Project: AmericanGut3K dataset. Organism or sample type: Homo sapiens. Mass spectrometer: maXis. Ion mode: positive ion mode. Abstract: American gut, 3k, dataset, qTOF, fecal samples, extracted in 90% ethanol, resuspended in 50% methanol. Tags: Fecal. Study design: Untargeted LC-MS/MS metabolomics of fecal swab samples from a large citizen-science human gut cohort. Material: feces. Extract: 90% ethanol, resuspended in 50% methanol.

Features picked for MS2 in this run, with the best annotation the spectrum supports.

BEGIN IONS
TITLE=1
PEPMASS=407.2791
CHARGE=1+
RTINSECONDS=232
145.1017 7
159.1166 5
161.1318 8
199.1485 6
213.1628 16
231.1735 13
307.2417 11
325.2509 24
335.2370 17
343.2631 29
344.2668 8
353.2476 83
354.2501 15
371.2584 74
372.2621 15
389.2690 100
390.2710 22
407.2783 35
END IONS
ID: Level 3: C24H38O5 | [M+H]+ | 3-alpha-7-beta-12-keto or isomer | CC12C(=O)CC3C(C(O)CC4CC(O)CCC43C)C1CCC2C(C)CCC(=O)O. Belongs to Steroids and steroid derivatives.
Fragment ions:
- 407.2783 = C24H39O5+ precursor
- 389.2690 = C24H37O4+ loss of H2O
- 371.2584 = C24H35O3+ loss of 2 H2O
- 353.2476 = C24H33O2+ loss of 3 H2O
- 343.2631 = C23H35O2+ loss of CH2O2 + H2O
- 335.2370 = C24H31O+ loss of H8O4
- 325.2509 = C23H33O+ loss of CH6O4
- 307.2417 = C23H31+ loss of CH8O5
- 231.1735 = C16H23O+ loss of C8H16O4
- 213.1628 = C16H21+ loss of C8H18O5
- 199.1485 = C15H19+
- 161.1318 = C12H17+
- 159.1166 = C12H15+
- 145.1017 = C11H13+

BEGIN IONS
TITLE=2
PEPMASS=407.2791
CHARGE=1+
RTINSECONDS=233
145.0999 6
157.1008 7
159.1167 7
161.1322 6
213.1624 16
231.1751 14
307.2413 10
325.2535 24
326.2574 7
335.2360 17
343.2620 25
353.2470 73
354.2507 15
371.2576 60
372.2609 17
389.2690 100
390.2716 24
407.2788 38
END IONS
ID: Tentative: 3-alpha-7-beta-12-keto (C24H38O5, [M+H]+), CC(CCC(=O)O)C1CCC2C3C(O)CC4CC(O)CCC4(C)C3CC(=O)C12C, or a close isomer. Compound class: Lipids and lipid-like molecules / Steroids and steroid derivatives.
Fragment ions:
- 407.2788 = C24H39O5+ precursor
- 389.2690 = C24H37O4+ loss of H2O
- 371.2576 = C24H35O3+ loss of 2 H2O
- 353.2470 = C24H33O2+ loss of 3 H2O
- 343.2620 = C23H35O2+ loss of CH2O2 + H2O
- 335.2360 = C24H31O+ loss of H8O4
- 307.2413 = C23H31+ loss of CH8O5
- 213.1624 = C16H21+ loss of C8H18O5
- 161.1322 = C12H17+
- 159.1167 = C12H15+
- 157.1008 = C12H13+
- 145.0999 = C11H13+

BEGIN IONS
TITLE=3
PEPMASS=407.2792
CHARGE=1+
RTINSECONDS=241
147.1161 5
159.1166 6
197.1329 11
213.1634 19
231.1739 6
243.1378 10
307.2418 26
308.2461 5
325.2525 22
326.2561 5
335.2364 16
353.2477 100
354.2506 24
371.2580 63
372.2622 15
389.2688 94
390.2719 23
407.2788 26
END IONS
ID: Tentative: 3-alpha-7-beta-12-keto (C24H38O5, [M+H]+), CC(CCC(=O)O)C1CCC2C3C(O)CC4CC(O)CCC4(C)C3CC(=O)C12C, or a close isomer. Class: Lipids and lipid-like molecules > Steroids and steroid derivatives.
Fragment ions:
- 407.2788 = C24H39O5+ precursor
- 389.2688 = C24H37O4+ loss of H2O
- 371.2580 = C24H35O3+ loss of 2 H2O
- 353.2477 = C24H33O2+ loss of 3 H2O
- 335.2364 = C24H31O+ loss of H8O4
- 325.2525 = C23H33O+ loss of CH6O4
- 307.2418 = C23H31+ loss of CH8O5
- 231.1739 = C16H23O+ loss of C8H16O4
- 213.1634 = C16H21+ loss of C8H18O5
- 197.1329 = C15H17+
- 159.1166 = C12H15+
- 147.1161 = C11H15+

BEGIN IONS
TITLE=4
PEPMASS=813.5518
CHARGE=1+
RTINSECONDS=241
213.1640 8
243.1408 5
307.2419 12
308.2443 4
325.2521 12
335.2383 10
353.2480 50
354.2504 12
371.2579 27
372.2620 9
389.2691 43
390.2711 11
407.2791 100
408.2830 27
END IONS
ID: Ion formula C48H77O10+; adduct and structure open. Class: Steroids and steroid derivatives. (p = 1.00).
Fragment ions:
- 407.2791 = C24H39O5+
- 389.2691 = C24H37O4+
- 371.2579 = C24H35O3+
- 353.2480 = C24H33O2+
- 325.2521 = C23H33O+
- 307.2419 = C23H31+
- 213.1640 = C16H21+

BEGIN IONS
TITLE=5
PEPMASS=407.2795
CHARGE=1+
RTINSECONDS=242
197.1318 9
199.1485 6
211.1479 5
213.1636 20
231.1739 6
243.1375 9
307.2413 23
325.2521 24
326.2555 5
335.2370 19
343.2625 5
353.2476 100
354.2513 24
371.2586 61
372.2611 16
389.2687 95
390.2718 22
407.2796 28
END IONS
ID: C24H38O5, [M+H]+: 3-alpha-7-beta-12-keto or an isomer (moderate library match). CC(CCC(=O)O)C1CCC2C3C(O)CC4CC(O)CCC4(C)C3CC(=O)C12C. (Lipids and lipid-like molecules > Steroids and steroid derivatives).
Fragment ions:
- 407.2796 = C24H39O5+ precursor
- 389.2687 = C24H37O4+ loss of H2O
- 371.2586 = C24H35O3+ loss of 2 H2O
- 353.2476 = C24H33O2+ loss of 3 H2O
- 343.2625 = C23H35O2+ loss of CH2O2 + H2O
- 335.2370 = C24H31O+ loss of H8O4
- 325.2521 = C23H33O+ loss of CH6O4
- 307.2413 = C23H31+ loss of CH8O5
- 231.1739 = C16H23O+ loss of C8H16O4
- 213.1636 = C16H21+ loss of C8H18O5
- 211.1479 = C16H19+ loss of C8H20O5
- 199.1485 = C15H19+
- 197.1318 = C15H17+

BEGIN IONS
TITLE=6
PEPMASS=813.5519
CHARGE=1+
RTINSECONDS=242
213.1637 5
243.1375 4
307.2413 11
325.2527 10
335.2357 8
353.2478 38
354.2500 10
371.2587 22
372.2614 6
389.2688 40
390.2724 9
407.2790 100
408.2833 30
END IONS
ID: Ion formula C48H77O10+; adduct and structure open. Class: Steroids and steroid derivatives. (p = 1.00).
Fragment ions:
- 407.2790 = C24H39O5+
- 389.2688 = C24H37O4+
- 371.2587 = C24H35O3+
- 353.2478 = C24H33O2+
- 335.2357 = C24H31O+
- 325.2527 = C23H33O+
- 307.2413 = C23H31+
- 243.1375 = C16H19O2+
- 213.1637 = C16H21+

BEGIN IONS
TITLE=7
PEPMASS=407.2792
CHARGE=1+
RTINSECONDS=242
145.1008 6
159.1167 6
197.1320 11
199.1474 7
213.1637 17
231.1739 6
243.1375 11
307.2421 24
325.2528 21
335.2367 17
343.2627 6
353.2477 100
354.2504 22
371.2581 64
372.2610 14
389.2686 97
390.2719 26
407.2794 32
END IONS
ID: Tentative: 3-alpha-7-beta-12-keto (C24H38O5, [M+H]+), C1C(=O)C2(C)C(C(C)CCC(=O)O)CCC2C2C(O)CC3CC(O)CCC3(C)C12, or a close isomer. Belongs to Lipids and lipid-like molecules / Steroids and steroid derivatives.
Fragment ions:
- 407.2794 = C24H39O5+ precursor
- 389.2686 = C24H37O4+ loss of H2O
- 371.2581 = C24H35O3+ loss of 2 H2O
- 353.2477 = C24H33O2+ loss of 3 H2O
- 343.2627 = C23H35O2+ loss of CH2O2 + H2O
- 335.2367 = C24H31O+ loss of H8O4
- 325.2528 = C23H33O+ loss of CH6O4
- 307.2421 = C23H31+ loss of CH8O5
- 231.1739 = C16H23O+ loss of C8H16O4
- 213.1637 = C16H21+ loss of C8H18O5
- 199.1474 = C15H19+
- 197.1320 = C15H17+
- 159.1167 = C12H15+
- 145.1008 = C11H13+

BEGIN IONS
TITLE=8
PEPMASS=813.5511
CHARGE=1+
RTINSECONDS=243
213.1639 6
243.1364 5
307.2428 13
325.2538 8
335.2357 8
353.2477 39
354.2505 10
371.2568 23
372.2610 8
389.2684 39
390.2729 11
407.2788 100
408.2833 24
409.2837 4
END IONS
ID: Ion formula C48H77O10+; adduct and structure open. Class: Steroids and steroid derivatives. (p = 1.00).
Fragment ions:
- 407.2788 = C24H39O5+
- 389.2684 = C24H37O4+
- 371.2568 = C24H35O3+
- 353.2477 = C24H33O2+
- 335.2357 = C24H31O+
- 243.1364 = C16H19O2+
- 213.1639 = C16H21+

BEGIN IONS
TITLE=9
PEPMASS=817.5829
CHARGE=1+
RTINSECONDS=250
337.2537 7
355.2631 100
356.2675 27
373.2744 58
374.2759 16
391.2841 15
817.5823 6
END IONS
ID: Ion formula C48H81O10+; adduct and structure open. Class: Steroids and steroid derivatives. (p = 1.00).
Fragment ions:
- 817.5823 = C48H81O10+ precursor
- 391.2841 = C24H39O4+
- 373.2744 = C24H37O3+
- 355.2631 = C24H35O2+
Structure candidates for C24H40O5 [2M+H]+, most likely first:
- 0.30 cholic acid, CC(CCC(=O)O)C1CCC2C3C(O)CC4CC(O)CCC4(C)C3CC(O)C12C
- 0.70 none of these

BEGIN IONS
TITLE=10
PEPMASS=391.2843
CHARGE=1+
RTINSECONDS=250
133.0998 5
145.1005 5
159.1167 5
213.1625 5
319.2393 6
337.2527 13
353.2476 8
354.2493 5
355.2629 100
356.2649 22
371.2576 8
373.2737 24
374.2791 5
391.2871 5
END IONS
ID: Ion formula C24H39O4+; adduct and structure open. Class: Steroids and steroid derivatives. Possibly formed in the source. (p = 1.00).
Fragment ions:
- 391.2871 = C24H39O4+ precursor
- 373.2737 = C24H37O3+ loss of H2O
- 355.2629 = C24H35O2+ loss of 2 H2O
- 337.2527 = C24H33O+ loss of 3 H2O
- 213.1625 = C16H21+ loss of C8H18O4
- 159.1167 = C12H15+
- 145.1005 = C11H13+

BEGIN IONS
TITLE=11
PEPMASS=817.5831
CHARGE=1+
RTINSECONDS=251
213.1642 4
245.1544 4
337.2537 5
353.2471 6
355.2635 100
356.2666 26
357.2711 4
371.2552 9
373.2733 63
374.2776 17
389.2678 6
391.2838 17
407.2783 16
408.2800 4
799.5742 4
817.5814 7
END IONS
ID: Ion formula C48H81O10+; adduct and structure open. Class: Steroids and steroid derivatives. (p = 1.00).
Fragment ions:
- 817.5814 = C48H81O10+ precursor
- 407.2783 = C24H39O5+
- 391.2838 = C24H39O4+
- 389.2678 = C24H37O4+
- 373.2733 = C24H37O3+
- 355.2635 = C24H35O2+
- 353.2471 = C24H33O2+
- 213.1642 = C16H21+
Structure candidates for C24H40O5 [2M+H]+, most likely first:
- 0.30 cholic acid, CC(CCC(=O)O)C1CCC2C3C(O)CC4CC(O)CCC4(C)C3CC(O)C12C
- 0.70 none of these

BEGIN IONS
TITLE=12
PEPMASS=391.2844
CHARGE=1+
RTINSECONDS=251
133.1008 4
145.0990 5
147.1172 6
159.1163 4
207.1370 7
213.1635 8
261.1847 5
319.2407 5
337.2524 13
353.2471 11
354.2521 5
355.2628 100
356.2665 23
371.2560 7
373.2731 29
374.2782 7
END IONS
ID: Ion formula C24H39O4+; adduct and structure open. Class: Steroids and steroid derivatives. Possibly formed in the source. (p = 1.00).
Fragment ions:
- 373.2731 = C24H37O3+ loss of H2O
- 355.2628 = C24H35O2+ loss of 2 H2O
- 337.2524 = C24H33O+ loss of 3 H2O
- 319.2407 = C24H31+ loss of H8O4
- 261.1847 = C17H25O2+ loss of C7H14O2
- 213.1635 = C16H21+ loss of C8H18O4
- 207.1370 = C13H19O2+ loss of C11H20O2
- 159.1163 = C12H15+
- 147.1172 = C11H15+
- 133.1008 = C10H13+

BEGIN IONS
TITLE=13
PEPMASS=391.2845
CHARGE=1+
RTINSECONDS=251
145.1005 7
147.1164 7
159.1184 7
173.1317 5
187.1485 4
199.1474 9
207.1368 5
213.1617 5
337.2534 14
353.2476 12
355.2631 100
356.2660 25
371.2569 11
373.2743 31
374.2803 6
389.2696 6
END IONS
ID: Ion formula C24H39O4+; adduct and structure open. Class: Steroids and steroid derivatives. Possibly formed in the source. (p = 1.00).
Fragment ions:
- 373.2743 = C24H37O3+ loss of H2O
- 355.2631 = C24H35O2+ loss of 2 H2O
- 207.1368 = C13H19O2+ loss of C11H20O2
- 199.1474 = C15H19+ loss of C9H20O4
- 187.1485 = C14H19+
- 173.1317 = C13H17+
- 147.1164 = C11H15+
- 145.1005 = C11H13+

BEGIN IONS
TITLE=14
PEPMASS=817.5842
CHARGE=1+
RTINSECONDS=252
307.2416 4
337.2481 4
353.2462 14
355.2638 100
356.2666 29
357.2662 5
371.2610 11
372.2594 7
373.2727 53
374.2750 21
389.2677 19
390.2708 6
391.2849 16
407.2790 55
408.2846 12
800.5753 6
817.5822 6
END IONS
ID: Ion formula C48H81O10+; adduct and structure open. Class: Steroids and steroid derivatives. (p = 1.00).
Fragment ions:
- 817.5822 = C48H81O10+ precursor
- 407.2790 = C24H39O5+
- 391.2849 = C24H39O4+
- 389.2677 = C24H37O4+
- 373.2727 = C24H37O3+
- 355.2638 = C24H35O2+
- 353.2462 = C24H33O2+
- 307.2416 = C23H31+
Structure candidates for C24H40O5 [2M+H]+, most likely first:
- 0.30 Muricholic acid, CC(CCC(=O)O)C1CCC2C3C(O)C(O)C4CC(O)CCC4(C)C3CCC12C
- 0.07 CC(CCC(=O)O)C1CCC2C3C(O)CC4CC(O)CCC4(C)C3C(O)CC12C
- 0.63 none of these

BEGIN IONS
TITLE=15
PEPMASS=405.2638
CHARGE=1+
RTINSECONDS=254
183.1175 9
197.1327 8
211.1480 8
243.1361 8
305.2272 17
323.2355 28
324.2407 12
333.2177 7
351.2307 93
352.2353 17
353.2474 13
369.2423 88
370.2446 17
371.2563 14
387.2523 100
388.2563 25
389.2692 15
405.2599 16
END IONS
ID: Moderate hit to 3a-7,12-diketo-cholanic-acid, CC(CCC(=O)O)C1CCC2C3C(=O)CC4CC(O)CCC4(C)C3CC(=O)C12C; C24H36O5 as [M+H]+. The formula is firmer than the structure. Belongs to Lipids and lipid-like molecules > Steroids and steroid derivatives.
Fragment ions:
- 405.2599 = C24H37O5+ precursor
- 387.2523 = C24H35O4+ loss of H2O
- 369.2423 = C24H33O3+ loss of 2 H2O
- 351.2307 = C24H31O2+ loss of 3 H2O
- 323.2355 = C23H31O+ loss of CH6O4
- 211.1480 = C16H19+ loss of C8H18O5
- 197.1327 = C15H17+

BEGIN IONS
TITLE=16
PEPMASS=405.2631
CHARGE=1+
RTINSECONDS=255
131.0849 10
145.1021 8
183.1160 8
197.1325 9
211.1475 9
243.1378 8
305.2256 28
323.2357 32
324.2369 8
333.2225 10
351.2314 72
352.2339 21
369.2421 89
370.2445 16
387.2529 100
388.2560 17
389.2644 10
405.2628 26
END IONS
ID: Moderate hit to 3a-7,12-diketo-cholanic-acid, CC(CCC(=O)O)C1CCC2C3C(=O)CC4CC(O)CCC4(C)C3CC(=O)C12C; C24H36O5 as [M+H]+. The formula is firmer than the structure. Compound class: Lipids and lipid-like molecules > Steroids and steroid derivatives.
Fragment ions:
- 405.2628 = C24H37O5+ precursor
- 387.2529 = C24H35O4+ loss of H2O
- 369.2421 = C24H33O3+ loss of 2 H2O
- 351.2314 = C24H31O2+ loss of 3 H2O
- 323.2357 = C23H31O+ loss of CH6O4
- 305.2256 = C23H29+ loss of CH8O5
- 243.1378 = C16H19O2+ loss of C8H18O3
- 211.1475 = C16H19+ loss of C8H18O5
- 197.1325 = C15H17+

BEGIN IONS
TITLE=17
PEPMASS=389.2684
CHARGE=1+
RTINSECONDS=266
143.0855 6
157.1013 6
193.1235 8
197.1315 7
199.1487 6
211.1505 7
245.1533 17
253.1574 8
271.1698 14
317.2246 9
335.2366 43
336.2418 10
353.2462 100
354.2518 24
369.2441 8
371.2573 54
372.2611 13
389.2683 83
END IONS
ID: Ion formula C24H37O4+; adduct and structure open. Class: Steroids and steroid derivatives. (p = 1.00).
Fragment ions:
- 389.2683 = C24H37O4+ precursor
- 371.2573 = C24H35O3+ loss of H2O
- 353.2462 = C24H33O2+ loss of 2 H2O
- 335.2366 = C24H31O+ loss of 3 H2O
- 317.2246 = C24H29+ loss of H8O4
- 245.1533 = C16H21O2+ loss of C8H16O2
- 197.1315 = C15H17+ loss of C9H20O4
- 157.1013 = C12H13+
- 143.0855 = C11H11+

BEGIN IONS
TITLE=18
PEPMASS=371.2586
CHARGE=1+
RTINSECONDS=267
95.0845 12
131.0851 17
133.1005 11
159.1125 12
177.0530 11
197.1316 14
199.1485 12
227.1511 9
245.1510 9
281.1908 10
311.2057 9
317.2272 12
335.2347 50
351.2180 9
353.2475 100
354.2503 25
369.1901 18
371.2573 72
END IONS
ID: Ion formula C24H35O3+; adduct and structure open. (p = 0.95).
Fragment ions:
- 371.2573 = C24H35O3+ precursor
- 353.2475 = C24H33O2+ loss of H2O
- 335.2347 = C24H31O+ loss of 2 H2O
- 199.1485 = C15H19+ loss of C9H16O3
- 197.1316 = C15H17+ loss of C9H18O3
- 133.1005 = C10H13+
- 131.0851 = C10H11+
- 95.0845 = C7H11+

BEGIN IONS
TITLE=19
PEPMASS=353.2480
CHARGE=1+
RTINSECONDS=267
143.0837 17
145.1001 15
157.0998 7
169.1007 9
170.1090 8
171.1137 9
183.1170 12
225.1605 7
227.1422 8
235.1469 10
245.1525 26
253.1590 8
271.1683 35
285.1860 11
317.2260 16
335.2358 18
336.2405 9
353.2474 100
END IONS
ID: Ion formula C24H33O2+; adduct and structure open. Class: Steroids and steroid derivatives. Possibly formed in the source. (p = 1.00).
Fragment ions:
- 353.2474 = C24H33O2+ precursor
- 335.2358 = C24H31O+ loss of H2O
- 317.2260 = C24H29+ loss of 2 H2O
- 271.1683 = C18H23O2+ loss of C6H10
- 253.1590 = C18H21O+ loss of C6H12O
- 245.1525 = C16H21O2+ loss of C8H12
- 235.1469 = C18H19+ loss of C6H14O2
- 227.1422 = C16H19O+ loss of C8H14O
- 183.1170 = C14H15+ loss of C10H18O2
- 170.1090 = C13H14+•
- 169.1007 = C13H13+ loss of C11H20O2
- 157.0998 = C12H13+ loss of C12H20O2
- 145.1001 = C11H13+

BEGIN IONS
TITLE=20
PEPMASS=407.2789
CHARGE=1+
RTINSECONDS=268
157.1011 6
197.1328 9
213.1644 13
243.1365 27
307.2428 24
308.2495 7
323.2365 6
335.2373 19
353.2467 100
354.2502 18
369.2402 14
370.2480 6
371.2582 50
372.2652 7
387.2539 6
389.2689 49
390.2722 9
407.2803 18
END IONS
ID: Tentative: 3-alpha-7-beta-12-keto (C24H38O5, [M+H]+), C1(O)CC2CC(O)CCC2(C)C2CC(=O)C3(C)C(C(C)CCC(=O)O)CCC3C12, or a close isomer. Ambiguous: 7-Ketodeoxycholic acid (CC(CCC(=O)O)C1CCC2C3C(=O)CC4CC(O)CCC4(C)C3CC(O)C12C) fits too. Belongs to Lipids and lipid-like molecules / Steroids and steroid derivatives.
Fragment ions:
- 407.2803 = C24H39O5+ precursor
- 389.2689 = C24H37O4+ loss of H2O
- 371.2582 = C24H35O3+ loss of 2 H2O
- 353.2467 = C24H33O2+ loss of 3 H2O
- 335.2373 = C24H31O+ loss of H8O4
- 197.1328 = C15H17+
- 157.1011 = C12H13+

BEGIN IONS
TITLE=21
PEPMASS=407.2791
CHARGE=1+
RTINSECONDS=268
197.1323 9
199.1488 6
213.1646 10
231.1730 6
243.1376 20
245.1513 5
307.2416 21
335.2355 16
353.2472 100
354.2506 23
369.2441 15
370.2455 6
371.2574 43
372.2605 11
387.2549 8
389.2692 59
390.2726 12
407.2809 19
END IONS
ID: [M+H]+ of C24H38O5. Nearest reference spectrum 3-alpha-7-beta-12-keto, CC(CCC(=O)O)C1CCC2C3C(O)CC4CC(O)CCC4(C)C3CC(=O)C12C; the fit is partial, so an isomer is as likely. Could also be 7-Ketodeoxycholic acid (CC(CCC(=O)O)C1CCC2C3C(=O)CC4CC(O)CCC4(C)C3CC(O)C12C). (Lipids and lipid-like molecules > Steroids and steroid derivatives).
Fragment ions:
- 407.2809 = C24H39O5+ precursor
- 389.2692 = C24H37O4+ loss of H2O
- 371.2574 = C24H35O3+ loss of 2 H2O
- 353.2472 = C24H33O2+ loss of 3 H2O
- 307.2416 = C23H31+ loss of CH8O5
- 231.1730 = C16H23O+ loss of C8H16O4
- 197.1323 = C15H17+

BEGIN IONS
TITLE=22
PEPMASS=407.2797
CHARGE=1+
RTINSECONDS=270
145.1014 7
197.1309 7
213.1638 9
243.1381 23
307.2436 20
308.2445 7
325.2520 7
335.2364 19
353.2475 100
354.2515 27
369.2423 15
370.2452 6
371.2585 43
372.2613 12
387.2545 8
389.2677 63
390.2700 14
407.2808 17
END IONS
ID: [M+H]+ of C24H38O5. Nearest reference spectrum 3-alpha-7-beta-12-keto, C12(C)CCC(O)CC1CC(O)C1C2CC(=O)C2(C)C(C(C)CCC(=O)O)CCC12; the fit is partial, so an isomer is as likely. Could also be 7-Ketodeoxycholic acid (CC(CCC(=O)O)C1CCC2C3C(=O)CC4CC(O)CCC4(C)C3CC(O)C12C). (Lipids and lipid-like molecules > Steroids and steroid derivatives).
Fragment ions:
- 407.2808 = C24H39O5+ precursor
- 389.2677 = C24H37O4+ loss of H2O
- 371.2585 = C24H35O3+ loss of 2 H2O
- 353.2475 = C24H33O2+ loss of 3 H2O
- 335.2364 = C24H31O+ loss of H8O4
- 325.2520 = C23H33O+ loss of CH6O4
- 213.1638 = C16H21+ loss of C8H18O5
- 145.1014 = C11H13+

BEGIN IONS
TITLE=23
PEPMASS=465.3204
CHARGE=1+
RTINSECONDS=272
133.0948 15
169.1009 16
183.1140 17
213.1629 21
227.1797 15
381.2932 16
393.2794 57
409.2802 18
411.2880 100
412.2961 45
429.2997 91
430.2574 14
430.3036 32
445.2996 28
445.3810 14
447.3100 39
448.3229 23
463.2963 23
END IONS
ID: Ion formula C27H45O6+; adduct and structure open. Class: Steroids and steroid derivatives. (p = 0.99).
Fragment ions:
- 447.3100 = C27H43O5+ loss of H2O
- 429.2997 = C27H41O4+ loss of 2 H2O
- 412.2961 = C27H40O3+•
- 411.2880 = C27H39O3+ loss of 3 H2O
- 393.2794 = C27H37O2+ loss of H8O4
- 227.1797 = C17H23+
- 213.1629 = C16H21+
- 169.1009 = C13H13+

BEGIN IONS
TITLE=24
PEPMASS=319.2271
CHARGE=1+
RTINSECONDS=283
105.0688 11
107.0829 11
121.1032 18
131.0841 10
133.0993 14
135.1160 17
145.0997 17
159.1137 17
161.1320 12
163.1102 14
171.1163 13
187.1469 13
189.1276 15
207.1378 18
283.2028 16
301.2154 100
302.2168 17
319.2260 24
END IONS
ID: Ion formula C20H31O3+; adduct and structure open. (p = 1.00).
Fragment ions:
- 319.2260 = C20H31O3+ precursor
- 301.2154 = C20H29O2+ loss of H2O
- 207.1378 = C13H19O2+ loss of C7H12O
- 189.1276 = C13H17O+ loss of C7H14O2
- 187.1469 = C14H19+ loss of C6H12O3
- 171.1163 = C13H15+ loss of C7H16O3
- 161.1320 = C12H17+ loss of C8H14O3
- 135.1160 = C10H15+ loss of C10H16O3
- 105.0688 = C8H9+

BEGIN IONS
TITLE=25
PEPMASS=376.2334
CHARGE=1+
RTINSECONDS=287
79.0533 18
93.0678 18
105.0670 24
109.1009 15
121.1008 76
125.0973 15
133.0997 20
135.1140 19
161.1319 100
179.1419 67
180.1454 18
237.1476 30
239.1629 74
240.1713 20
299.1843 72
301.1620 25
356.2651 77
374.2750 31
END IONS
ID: Likely formula C18H30O7 ([M+NH4]+, ion C18H34NO7+). (p = 0.94).
Fragment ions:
- 299.1843 = C16H27O5+ loss of C2H7NO2
- 239.1629 = C14H23O3+ loss of C4H11NO4
- 179.1419 = C12H19O+ loss of C6H15NO6
- 161.1319 = C12H17+
- 121.1008 = C9H13+
- 109.1009 = C8H13+
- 79.0533 = C6H7+

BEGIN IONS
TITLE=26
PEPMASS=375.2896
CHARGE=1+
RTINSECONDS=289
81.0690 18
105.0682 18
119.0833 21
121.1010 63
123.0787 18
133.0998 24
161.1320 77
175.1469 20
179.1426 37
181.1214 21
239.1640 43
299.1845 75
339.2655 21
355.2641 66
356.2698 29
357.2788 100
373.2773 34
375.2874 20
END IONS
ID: Ion formula C24H39O3+; adduct and structure open. Class: Steroids and steroid derivatives. (p = 0.99).
Fragment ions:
- 375.2874 = C24H39O3+ precursor
- 357.2788 = C24H37O2+ loss of H2O
- 239.1640 = C14H23O3+ loss of C10H16
- 181.1214 = C11H17O2+ loss of C13H22O
- 179.1426 = C12H19O+ loss of C12H20O2
- 175.1469 = C13H19+
- 161.1320 = C12H17+
- 121.1010 = C9H13+
- 81.0690 = C6H9+

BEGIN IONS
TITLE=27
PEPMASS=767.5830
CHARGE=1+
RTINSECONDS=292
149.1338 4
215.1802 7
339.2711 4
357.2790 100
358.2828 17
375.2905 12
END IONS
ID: Ion formula C48H79O7+; adduct and structure open. Another ion of the same compound would help confirm this. (p = 0.92).
Fragment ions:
- 357.2790 = C24H37O2+

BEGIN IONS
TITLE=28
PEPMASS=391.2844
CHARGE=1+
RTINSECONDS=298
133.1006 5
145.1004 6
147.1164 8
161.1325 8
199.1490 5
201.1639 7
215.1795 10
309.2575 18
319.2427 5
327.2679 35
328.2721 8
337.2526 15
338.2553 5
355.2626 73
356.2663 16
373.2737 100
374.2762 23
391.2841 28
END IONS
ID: Ion formula C24H39O4+; adduct and structure open. Class: Steroids and steroid derivatives. (p = 1.00).
Fragment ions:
- 391.2841 = C24H39O4+ precursor
- 373.2737 = C24H37O3+ loss of H2O
- 355.2626 = C24H35O2+ loss of 2 H2O
- 337.2526 = C24H33O+ loss of 3 H2O
- 327.2679 = C23H35O+ loss of CH2O2 + H2O
- 309.2575 = C23H33+ loss of CH6O4
- 215.1795 = C16H23+ loss of C8H16O4
- 201.1639 = C15H21+ loss of C9H18O4
- 161.1325 = C12H17+
- 147.1164 = C11H15+
- 145.1004 = C11H13+
- 133.1006 = C10H13+

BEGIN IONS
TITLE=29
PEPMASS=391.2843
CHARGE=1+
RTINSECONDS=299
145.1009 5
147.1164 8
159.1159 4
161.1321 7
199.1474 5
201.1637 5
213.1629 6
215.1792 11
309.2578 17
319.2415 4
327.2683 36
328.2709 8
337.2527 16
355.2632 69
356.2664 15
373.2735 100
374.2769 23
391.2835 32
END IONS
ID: Level 3: C24H38O4 | [M+H]+ | 12-Ketolithocholic acid or isomer | CC(CCC(=O)O)C1CCC2C3CCC4CC(O)CCC4(C)C3CC(=O)C12C. Belongs to Lipids and lipid-like molecules > Steroids and steroid derivatives.
Fragment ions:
- 391.2835 = C24H39O4+ precursor
- 373.2735 = C24H37O3+ loss of H2O
- 355.2632 = C24H35O2+ loss of 2 H2O
- 337.2527 = C24H33O+ loss of 3 H2O
- 327.2683 = C23H35O+ loss of CH2O2 + H2O
- 319.2415 = C24H31+ loss of H8O4
- 309.2578 = C23H33+ loss of CH6O4
- 215.1792 = C16H23+ loss of C8H16O4
- 213.1629 = C16H21+ loss of C8H18O4
- 201.1637 = C15H21+ loss of C9H18O4
- 199.1474 = C15H19+ loss of C9H20O4
- 161.1321 = C12H17+
- 159.1159 = C12H15+
- 147.1164 = C11H15+
- 145.1009 = C11H13+
